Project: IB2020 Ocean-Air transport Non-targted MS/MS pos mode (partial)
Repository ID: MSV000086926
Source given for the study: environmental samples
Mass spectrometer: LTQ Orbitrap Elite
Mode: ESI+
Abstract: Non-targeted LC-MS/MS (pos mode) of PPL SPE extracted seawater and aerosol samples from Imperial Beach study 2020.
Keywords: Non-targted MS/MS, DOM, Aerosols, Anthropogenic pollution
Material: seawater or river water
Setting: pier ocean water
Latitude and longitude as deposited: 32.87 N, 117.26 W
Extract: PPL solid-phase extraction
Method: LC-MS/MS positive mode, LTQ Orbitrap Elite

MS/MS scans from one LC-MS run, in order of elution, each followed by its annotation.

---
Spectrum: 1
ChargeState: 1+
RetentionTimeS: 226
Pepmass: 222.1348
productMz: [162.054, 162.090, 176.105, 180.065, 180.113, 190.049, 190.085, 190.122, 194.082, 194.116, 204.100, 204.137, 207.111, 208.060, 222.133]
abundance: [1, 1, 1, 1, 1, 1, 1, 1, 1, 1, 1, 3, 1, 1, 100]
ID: Not annotated.

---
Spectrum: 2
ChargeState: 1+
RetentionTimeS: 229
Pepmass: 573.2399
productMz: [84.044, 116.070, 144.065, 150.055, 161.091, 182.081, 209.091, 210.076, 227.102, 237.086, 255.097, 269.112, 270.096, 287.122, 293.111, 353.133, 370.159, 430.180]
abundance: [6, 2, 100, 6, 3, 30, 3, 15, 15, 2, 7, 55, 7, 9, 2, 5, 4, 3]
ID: The ion is C24H37N4O12+. Estimated probability 0.91.
Fragment ions: 84.044 C4H6NO+; 144.065 C6H10NO3+; 150.055 C8H8NO2+; 182.081 C9H12NO3+; 210.076 C10H12NO4+; 227.102 C10H15N2O4+; 255.097 C11H15N2O5+; 269.112 C12H17N2O5+; 270.096 C12H16NO6+; 287.122 C12H19N2O6+; 353.133 C16H21N2O7+

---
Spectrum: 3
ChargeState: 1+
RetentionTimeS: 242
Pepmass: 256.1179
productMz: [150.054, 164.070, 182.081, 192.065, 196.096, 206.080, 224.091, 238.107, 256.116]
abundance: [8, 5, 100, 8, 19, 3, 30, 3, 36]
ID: The ion is C12H18NO5+. Estimated probability 1.00.
Fragment ions: 150.054 C8H8NO2+; 164.070 C9H10NO2+ (loss of C3H8O3); 182.081 C9H12NO3+ (loss of C3H6O2); 192.065 C10H10NO3+ (loss of C2H8O2); 196.096 C10H14NO3+ (loss of C2H4O2); 224.091 C11H14NO4+ (loss of CH4O); 256.116 C12H18NO5+ (precursor)

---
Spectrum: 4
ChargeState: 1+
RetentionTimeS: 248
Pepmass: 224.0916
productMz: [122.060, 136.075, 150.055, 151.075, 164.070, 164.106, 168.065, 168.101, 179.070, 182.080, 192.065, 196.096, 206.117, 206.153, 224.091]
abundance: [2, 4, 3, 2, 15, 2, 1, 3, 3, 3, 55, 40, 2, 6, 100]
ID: The ion is C11H14NO4+. Estimated probability 1.00.
Fragment ions: 136.075 C8H10NO+ (loss of C3H4O3); 150.055 C8H8NO2+ (loss of C3H6O2); 164.070 C9H10NO2+ (loss of C2H4O2); 168.101 C9H14NO2+ (loss of C2O2); 179.070 C10H11O3+ (loss of CH3NO); 182.080 C9H12NO3+ (loss of C2H2O); 192.065 C10H10NO3+ (loss of CH4O); 196.096 C10H14NO3+ (loss of CO); 224.091 C11H14NO4+ (precursor)

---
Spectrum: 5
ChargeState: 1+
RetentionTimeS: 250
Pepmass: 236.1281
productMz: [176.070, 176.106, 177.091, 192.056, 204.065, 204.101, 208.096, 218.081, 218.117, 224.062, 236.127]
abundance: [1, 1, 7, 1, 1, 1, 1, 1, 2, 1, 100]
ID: The ion is C13H18NO3+. Estimated probability 0.94.
Fragment ions: 176.070 C10H10NO2+ (loss of C3H8O); 176.106 C11H14NO+ (loss of C2H4O2); 177.091 C11H13O2+ (loss of C2H5NO); 204.101 C12H14NO2+ (loss of CH4O); 208.096 C11H14NO3+ (loss of C2H4); 218.117 C13H16NO2+ (loss of H2O); 236.127 C13H18NO3+ (precursor)

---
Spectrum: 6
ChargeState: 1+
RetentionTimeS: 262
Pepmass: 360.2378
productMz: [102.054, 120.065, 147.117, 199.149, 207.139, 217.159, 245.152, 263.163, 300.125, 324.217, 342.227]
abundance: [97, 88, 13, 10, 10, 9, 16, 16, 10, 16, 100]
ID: Likely formula C18H33NO6 ([M+H]+, ion C18H34NO6+). Estimated probability 0.97.
Structure candidates for C18H33NO6 [M+H]+, most likely first: CC(O)C(NC(=O)CCCCCCCCCCCCC(=O)O)C(=O)O (in silico) 11%; other 89%
Fragment ions: 102.054 C4H8NO2+; 120.065 C4H10NO3+; 147.117 C11H15+; 245.152 C16H21O2+; 263.163 C16H23O3+ (loss of C2H11NO3); 342.227 C18H32NO5+ (loss of H2O)

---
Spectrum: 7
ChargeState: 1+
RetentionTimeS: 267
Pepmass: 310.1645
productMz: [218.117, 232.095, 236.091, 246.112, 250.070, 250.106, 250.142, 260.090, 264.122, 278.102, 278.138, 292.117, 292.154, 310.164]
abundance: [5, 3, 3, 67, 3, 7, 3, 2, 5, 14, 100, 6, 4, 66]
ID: The ion is C16H24NO5+. Estimated probability 1.00.
Fragment ions: 218.117 C13H16NO2+ (loss of C3H8O3); 246.112 C14H16NO3+ (loss of C2H8O2); 250.106 C13H16NO4+ (loss of C3H8O); 264.122 C14H18NO4+ (loss of C2H6O); 278.138 C15H20NO4+ (loss of CH4O); 292.154 C16H22NO4+ (loss of H2O); 310.164 C16H24NO5+ (precursor)

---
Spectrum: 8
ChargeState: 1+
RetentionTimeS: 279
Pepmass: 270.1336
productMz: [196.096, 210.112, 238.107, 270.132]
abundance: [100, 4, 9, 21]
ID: The ion is C13H20NO5+. Estimated probability 1.00.
Fragment ions: 196.096 C10H14NO3+ (loss of C3H6O2); 210.112 C11H16NO3+ (loss of C2H4O2); 238.107 C12H16NO4+ (loss of CH4O); 270.132 C13H20NO5+ (precursor)

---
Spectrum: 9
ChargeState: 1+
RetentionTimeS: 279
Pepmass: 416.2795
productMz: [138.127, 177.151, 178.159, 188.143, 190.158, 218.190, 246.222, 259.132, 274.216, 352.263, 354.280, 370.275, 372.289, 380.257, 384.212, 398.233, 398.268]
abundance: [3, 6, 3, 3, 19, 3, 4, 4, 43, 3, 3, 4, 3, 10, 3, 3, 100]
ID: Likely formula C25H37NO4 ([M+H]+, ion C25H38NO4+). Estimated probability 0.91.
Structure candidates for C25H37NO4 [M+H]+, most likely first: Cytochrysin B, CC1=CC2C=C(C)C(C)C3C(CC(C)C)NC(=O)C23OC(=O)C=CC(O)CC(C)C1 7%; Phomacin C, CC1=CC2C=C(C)C(C)C3C(CC(C)C)NC(=O)C23C(=O)C=CC(O)CC(CO)C1 5%; other 88%
Fragment ions: 190.158 C13H20N+; 274.216 C18H28NO+; 380.257 C25H34NO2+ (loss of 2 H2O); 398.268 C25H36NO3+ (loss of H2O)

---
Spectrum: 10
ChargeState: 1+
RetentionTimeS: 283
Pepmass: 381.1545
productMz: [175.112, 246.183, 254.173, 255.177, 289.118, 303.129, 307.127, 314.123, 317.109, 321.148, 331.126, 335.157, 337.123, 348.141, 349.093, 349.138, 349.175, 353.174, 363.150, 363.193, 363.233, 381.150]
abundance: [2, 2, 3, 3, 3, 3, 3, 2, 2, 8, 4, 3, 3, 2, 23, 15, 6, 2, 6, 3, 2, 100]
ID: Unknown.

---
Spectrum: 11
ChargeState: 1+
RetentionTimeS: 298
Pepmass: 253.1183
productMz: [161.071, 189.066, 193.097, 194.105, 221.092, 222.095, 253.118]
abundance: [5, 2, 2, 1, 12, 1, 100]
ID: Likely formula C12H16N2O4 ([M+H]+, ion C12H17N2O4+). Estimated probability 0.98.
Structure candidates for C12H16N2O4 [M+H]+, most likely first: COC(=O)Nc1cc(C)c(NC(=O)OC)cc1C (in silico) 11%; methyl 3-[5-(3-methoxy-3-oxopropyl)pyrazin-2-yl]propanoate, COC(=O)CCc1cnc(CCC(=O)OC)cn1 7%; COC(=O)CCc1cnc(CCC(=O)OC)nc1 3%; other 79%
Fragment ions: 161.071 C9H9N2O+ (loss of C3H8O3); 189.066 C10H9N2O2+ (loss of C2H8O2); 193.097 C10H13N2O2+ (loss of C2H4O2); 194.105 C10H14N2O2+•; 221.092 C11H13N2O3+ (loss of CH4O); 253.118 C12H17N2O4+ (precursor)

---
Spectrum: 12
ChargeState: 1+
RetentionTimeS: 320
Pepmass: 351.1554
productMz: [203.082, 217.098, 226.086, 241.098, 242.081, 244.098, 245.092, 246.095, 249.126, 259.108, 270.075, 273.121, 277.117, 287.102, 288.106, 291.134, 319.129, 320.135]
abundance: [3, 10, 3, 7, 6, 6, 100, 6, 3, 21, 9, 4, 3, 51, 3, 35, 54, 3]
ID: The ion is C17H23N2O6+. Estimated probability 0.98.
Fragment ions: 242.081 C14H12NO3+; 245.092 C13H13N2O3+; 270.075 C15H12NO4+ (loss of C2H11NO2); 287.102 C15H15N2O4+ (loss of C2H8O2); 291.134 C15H19N2O4+ (loss of C2H4O2); 319.129 C16H19N2O5+ (loss of CH4O)

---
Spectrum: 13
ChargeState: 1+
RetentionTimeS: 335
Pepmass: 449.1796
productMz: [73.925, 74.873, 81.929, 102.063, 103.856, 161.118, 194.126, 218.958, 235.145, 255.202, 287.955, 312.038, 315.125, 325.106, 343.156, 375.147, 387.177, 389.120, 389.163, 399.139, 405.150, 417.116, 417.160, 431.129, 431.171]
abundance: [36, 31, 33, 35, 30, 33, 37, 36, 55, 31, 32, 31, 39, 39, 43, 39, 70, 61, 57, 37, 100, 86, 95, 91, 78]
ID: No annotation.

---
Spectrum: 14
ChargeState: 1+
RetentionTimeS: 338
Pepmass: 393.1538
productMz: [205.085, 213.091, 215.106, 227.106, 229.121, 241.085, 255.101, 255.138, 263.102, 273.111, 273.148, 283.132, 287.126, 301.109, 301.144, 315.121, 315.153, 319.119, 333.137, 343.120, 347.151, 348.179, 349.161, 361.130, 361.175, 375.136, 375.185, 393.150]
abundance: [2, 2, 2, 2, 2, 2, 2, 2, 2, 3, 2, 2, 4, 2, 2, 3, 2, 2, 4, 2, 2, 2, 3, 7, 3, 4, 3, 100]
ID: No confident match or formula.

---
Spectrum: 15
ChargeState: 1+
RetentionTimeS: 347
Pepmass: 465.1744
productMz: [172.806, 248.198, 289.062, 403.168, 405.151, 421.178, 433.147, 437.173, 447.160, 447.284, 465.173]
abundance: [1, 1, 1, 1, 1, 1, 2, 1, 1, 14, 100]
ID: Not annotated.

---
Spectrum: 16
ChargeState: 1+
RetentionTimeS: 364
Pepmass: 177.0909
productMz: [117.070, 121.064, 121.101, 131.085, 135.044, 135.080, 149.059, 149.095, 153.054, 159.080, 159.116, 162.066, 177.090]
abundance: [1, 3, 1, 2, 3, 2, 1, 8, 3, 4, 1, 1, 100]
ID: The ion is C11H13O2+. Estimated probability 0.99.
Fragment ions: 117.070 C9H9+ (loss of C2H4O2); 121.064 C8H9O+ (loss of C3H4O); 121.101 C9H13+ (loss of C2O2); 131.085 C10H11+ (loss of CH2O2); 135.044 C8H7O2+ (loss of C3H6); 135.080 C9H11O+ (loss of C2H2O); 149.059 C9H9O2+ (loss of C2H4); 149.095 C10H13O+ (loss of CO); 159.080 C11H11O+ (loss of H2O); 177.090 C11H13O2+ (precursor)

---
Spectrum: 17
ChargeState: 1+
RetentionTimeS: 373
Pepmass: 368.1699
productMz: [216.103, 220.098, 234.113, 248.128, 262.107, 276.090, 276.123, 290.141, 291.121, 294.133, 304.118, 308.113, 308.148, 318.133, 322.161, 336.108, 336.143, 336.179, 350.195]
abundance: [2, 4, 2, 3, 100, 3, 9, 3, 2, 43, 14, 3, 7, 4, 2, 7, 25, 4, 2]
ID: The ion is C18H26NO7+. Estimated probability 1.00.
Fragment ions: 262.107 C14H16NO4+; 276.123 C15H18NO4+ (loss of C3H8O3); 294.133 C15H20NO5+ (loss of C3H6O2); 308.148 C16H22NO5+ (loss of C2H4O2); 336.143 C17H22NO6+ (loss of CH4O)

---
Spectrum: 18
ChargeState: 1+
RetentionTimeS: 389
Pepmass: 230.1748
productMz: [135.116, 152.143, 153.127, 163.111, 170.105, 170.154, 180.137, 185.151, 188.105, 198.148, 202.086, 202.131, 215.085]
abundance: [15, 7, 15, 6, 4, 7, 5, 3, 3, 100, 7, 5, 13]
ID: Likely formula C12H23NO3 ([M+H]+, ion C12H24NO3+). Likely class: Fatty Acyls. Estimated probability 0.95.
Fragment ions: 135.116 C10H15+ (loss of C2H9NO3); 152.143 C10H18N+ (loss of C2H6O3); 153.127 C10H17O+ (loss of C2H7NO2); 163.111 C11H15O+ (loss of CH9NO2); 170.154 C10H20NO+ (loss of C2H4O2); 180.137 C11H18NO+ (loss of CH6O2); 198.148 C11H20NO2+ (loss of CH4O)

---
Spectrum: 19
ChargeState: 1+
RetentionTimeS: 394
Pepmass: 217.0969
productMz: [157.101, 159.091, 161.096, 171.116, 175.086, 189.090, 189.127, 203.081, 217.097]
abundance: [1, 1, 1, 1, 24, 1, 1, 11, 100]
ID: Likely formula C12H12N2O2 ([M+H]+, ion C12H13N2O2+). Estimated probability 0.97.
Fragment ions: 175.086 C10H11N2O+ (loss of C2H2O); 203.081 C11H11N2O2+ (loss of CH2); 217.097 C12H13N2O2+ (precursor)

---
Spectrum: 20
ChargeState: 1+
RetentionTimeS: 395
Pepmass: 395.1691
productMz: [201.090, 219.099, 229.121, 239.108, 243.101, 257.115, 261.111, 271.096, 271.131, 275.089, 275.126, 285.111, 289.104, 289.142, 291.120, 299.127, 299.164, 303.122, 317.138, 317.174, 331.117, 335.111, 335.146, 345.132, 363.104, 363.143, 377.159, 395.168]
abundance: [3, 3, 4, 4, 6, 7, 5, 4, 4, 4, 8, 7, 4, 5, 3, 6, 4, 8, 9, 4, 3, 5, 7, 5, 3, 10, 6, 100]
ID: Likely formula C20H26O8 ([M+H]+, ion C20H27O8+). Estimated probability 0.95.
Fragment ions: 201.090 C13H13O2+; 229.121 C15H17O2+; 243.101 C15H15O3+; 257.115 C16H17O3+; 261.111 C15H17O4+; 275.126 C16H19O4+; 285.111 C17H17O4+; 289.142 C17H21O4+; 299.127 C18H19O4+ (loss of C2H8O4); 303.122 C17H19O5+ (loss of C3H8O3); 317.174 C19H25O4+ (loss of CH2O4); 331.117 C18H19O6+ (loss of C2H8O2); 335.111 C17H19O7+ (loss of C3H8O); 345.132 C19H21O6+ (loss of CH6O2); 363.143 C19H23O7+ (loss of CH4O); 377.159 C20H25O7+ (loss of H2O); 395.168 C20H27O8+ (precursor)

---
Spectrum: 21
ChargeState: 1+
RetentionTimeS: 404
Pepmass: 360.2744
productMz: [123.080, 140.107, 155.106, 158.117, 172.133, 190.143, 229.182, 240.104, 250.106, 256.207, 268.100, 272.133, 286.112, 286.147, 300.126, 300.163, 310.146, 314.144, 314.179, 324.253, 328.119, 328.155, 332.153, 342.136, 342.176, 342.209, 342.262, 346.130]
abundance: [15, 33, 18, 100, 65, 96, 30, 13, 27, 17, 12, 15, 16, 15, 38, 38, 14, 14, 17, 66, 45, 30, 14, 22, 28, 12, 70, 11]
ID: Likely formula C19H37NO5 ([M+H]+, ion C19H38NO5+). Estimated probability 0.92.
Fragment ions: 123.080 C8H11O+; 140.107 C8H14NO+; 155.106 C9H15O2+; 158.117 C8H16NO2+; 172.133 C9H18NO2+; 190.143 C9H20NO3+; 229.182 C16H23N+•; 324.253 C19H34NO3+ (loss of 2 H2O); 342.262 C19H36NO4+ (loss of H2O)

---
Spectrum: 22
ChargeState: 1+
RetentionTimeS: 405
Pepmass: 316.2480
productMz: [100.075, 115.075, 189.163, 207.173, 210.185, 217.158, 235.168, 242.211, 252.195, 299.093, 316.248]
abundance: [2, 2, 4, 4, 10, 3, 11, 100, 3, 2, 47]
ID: The ion is C17H34NO4+. Estimated probability 0.94.
Fragment ions: 189.163 C14H21+; 210.185 C13H24NO+; 235.168 C15H23O2+ (loss of C2H11NO2); 242.211 C14H28NO2+ (loss of C3H6O2); 316.248 C17H34NO4+ (precursor)
